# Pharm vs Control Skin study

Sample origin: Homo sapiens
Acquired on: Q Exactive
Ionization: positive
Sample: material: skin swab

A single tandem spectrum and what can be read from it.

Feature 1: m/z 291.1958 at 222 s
125.0963; 100 | 97.1013; 67 (C7H13+) | 107.0857; 38 (C8H11+) | 135.0806; 33 (C9H11O+) |
189.1124; 31 | 217.1440; 29 | 153.0911; 27 (C9H13O2+) | 227.1278; 22 |
291.1962; 21 (C18H27O3+ precursor) | 83.0858; 19 (C6H11+) | 55.0548; 18 (C4H7+) | 93.0700; 18 (C7H9+) |
273.1701; 15 | 67.0547; 14 (C5H7+) | 99.0441; 13 (C5H7O2+) | 79.0546; 12 (C6H7+) |
163.1124; 12 (C11H15O+) | 81.0701; 12 (C6H9+) | 171.1019; 11 (C9H15O3+) | 109.0650; 11 (C7H9O+) |
95.0857; 10 (C7H11+) | 273.1878; 9 | 123.0805; 9 | 119.0856; 8 (C9H11+) |
69.0340; 8 (C4H5O+) | 149.0960; 8 (C10H13O+) | 109.1012; 7 (C8H13+) | 205.1225; 7 (C13H17O2+ (loss of C5H10O)) |
121.1014; 7 (C9H13+) | 145.1017; 6 (C11H13+) | 105.0701; 6 (C8H9+) | 85.0651; 6 (C5H9O+) |
199.1328; 6 (C11H19O3+ (loss of C7H8)) | 137.0964; 6 (C9H13O+) | 171.1383; 6 (C10H19O2+) | 99.0807; 6 (C6H11O+)

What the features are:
1 (291.1958): Composition C18H27O3+; not identified further.
